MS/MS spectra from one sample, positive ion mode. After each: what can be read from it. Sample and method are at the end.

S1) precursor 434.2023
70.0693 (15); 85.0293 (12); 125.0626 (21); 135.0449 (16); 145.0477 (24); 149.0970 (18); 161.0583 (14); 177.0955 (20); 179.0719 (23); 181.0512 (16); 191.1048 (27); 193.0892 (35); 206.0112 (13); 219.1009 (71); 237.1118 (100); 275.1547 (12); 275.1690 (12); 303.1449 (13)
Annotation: Composition C19H32NO10+; not identified further. Estimated probability 0.98. tR 466 s.
Annotated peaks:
  303.1449 = C14H23O7+
  237.1118 = C13H17O4+
  219.1009 = C13H15O3+
  193.0892 = C14H11N+•
  181.0512 = C12H7NO+•
  179.0719 = C13H9N+•
  149.0970 = C10H13O+
  135.0449 = C8H7O2+
  85.0293 = C4H5O2+

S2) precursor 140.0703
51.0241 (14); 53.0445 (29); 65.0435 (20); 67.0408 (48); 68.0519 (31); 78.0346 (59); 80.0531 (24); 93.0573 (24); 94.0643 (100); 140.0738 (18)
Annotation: Ion C7H10NO2+, likely [M+H]+ of C7H9NO2; structure open. Estimated probability 0.92. tR 467 s.
Annotated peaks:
  94.0643 = C6H8N+ loss of CH2O2
  93.0573 = C6H7N+•
  78.0346 = C5H4N+ loss of C2H6O2
  51.0241 = C4H3+ loss of C3H7NO2

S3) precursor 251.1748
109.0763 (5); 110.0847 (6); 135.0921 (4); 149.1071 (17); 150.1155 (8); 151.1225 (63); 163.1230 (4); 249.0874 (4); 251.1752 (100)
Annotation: Composition C14H23N2O2+; not identified further. Estimated probability 0.99. tR 470 s.
Annotated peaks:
  251.1752 = C14H23N2O2+ (precursor)
  163.1230 = C10H15N2+ loss of C4H8O2
  151.1225 = C9H15N2+
  150.1155 = C9H14N2+•
  149.1071 = C9H13N2+
  135.0921 = C8H11N2+
  109.0763 = C6H9N2+

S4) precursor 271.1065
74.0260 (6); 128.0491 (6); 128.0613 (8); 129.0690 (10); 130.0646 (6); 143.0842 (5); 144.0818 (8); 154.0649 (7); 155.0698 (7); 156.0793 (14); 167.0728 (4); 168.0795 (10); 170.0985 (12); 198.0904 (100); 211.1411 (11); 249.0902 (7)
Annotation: Ion C15H15N2O3+, likely [M+H]+ of C15H14N2O3; structure open. Estimated probability 0.93. tR 470 s.
Annotated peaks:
  198.0904 = C13H12NO+ loss of C2H3NO2
  155.0698 = C8H11O3+
  154.0649 = C11H8N+
  144.0818 = C10H10N+
  130.0646 = C9H8N+
  129.0690 = C10H9+
  128.0491 = C9H6N+

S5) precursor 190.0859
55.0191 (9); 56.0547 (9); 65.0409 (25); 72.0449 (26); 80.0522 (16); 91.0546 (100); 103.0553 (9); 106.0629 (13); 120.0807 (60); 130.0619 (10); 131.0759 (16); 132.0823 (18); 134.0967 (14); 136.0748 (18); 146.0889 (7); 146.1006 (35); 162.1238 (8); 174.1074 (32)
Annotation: Ion C11H12NO2+, likely [M+H]+ of C11H11NO2; structure open. Estimated probability 0.94. tR 475 s.
Annotated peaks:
  136.0748 = C8H10NO+ loss of C3H2O
  134.0967 = C9H12N+ loss of C2O2
  120.0807 = C8H10N+ loss of C3H2O2
  103.0553 = C8H7+ loss of C3H5NO2
  91.0546 = C7H7+ loss of C4H5NO2
  72.0449 = C3H6NO+

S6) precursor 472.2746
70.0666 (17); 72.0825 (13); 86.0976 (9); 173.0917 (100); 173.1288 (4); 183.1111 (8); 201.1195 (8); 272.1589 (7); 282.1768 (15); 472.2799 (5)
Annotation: Ion C21H38N5O7+, likely [M+H]+ of C21H37N5O7; structure open. Class: Polypeptides. Estimated probability 0.98. tR 475 s.
Structure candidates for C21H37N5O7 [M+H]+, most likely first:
  CC(C)C(NC(=O)C(N)C(C)O)C(=O)NC(C(=O)N1CCCC1C(=O)NCC(=O)O)C(C)C (0.06)
  CC(C)C(N)C(=O)NC(C(=O)NC(C(=O)N1CCCC1C(=O)NCC(=O)O)C(C)C)C(C)O (in silico) (0.05)
  CCC(C)C(N)C(=O)NC(CO)C(=O)NC(C(=O)N1CCCC1C(=O)NCC(=O)O)C(C)C (in silico) (0.04)
  something else (0.85)
Annotated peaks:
  472.2799 = C21H38N5O7+ (precursor)
  282.1768 = C9H24N5O5+
  272.1589 = C12H22N3O4+
  173.1288 = C8H17N2O2+
  173.0917 = C7H13N2O3+
  86.0976 = C5H12N+

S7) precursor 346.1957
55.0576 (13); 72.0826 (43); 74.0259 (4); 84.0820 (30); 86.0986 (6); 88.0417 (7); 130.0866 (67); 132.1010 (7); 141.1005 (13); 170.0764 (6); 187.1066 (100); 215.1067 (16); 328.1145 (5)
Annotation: Ion C15H28N3O6+, likely [M+H]+ of C15H27N3O6; structure open. Estimated probability 0.97. tR 476 s.
Annotated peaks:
  215.1067 = C14H15O2+
  187.1066 = C8H15N2O3+
  170.0764 = C3H12N3O5+
  132.1010 = C6H14NO2+
  130.0866 = C6H12NO2+
  84.0820 = C5H10N+

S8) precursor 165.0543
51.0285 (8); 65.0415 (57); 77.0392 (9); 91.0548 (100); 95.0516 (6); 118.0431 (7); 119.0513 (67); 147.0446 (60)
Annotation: Ion formula probably C9H9O3+. Possibly formed in the source. Estimated probability 0.90. tR 483 s.
Annotated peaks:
  147.0446 = C9H7O2+ loss of H2O
  91.0548 = C7H7+ loss of C2H2O3
  77.0392 = C6H5+ loss of C3H4O3

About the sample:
Source given for the study: vinegar
MS platform: Agilent 5977B,  TripleTOF5600
This injection: material: commercial vinegar
Project: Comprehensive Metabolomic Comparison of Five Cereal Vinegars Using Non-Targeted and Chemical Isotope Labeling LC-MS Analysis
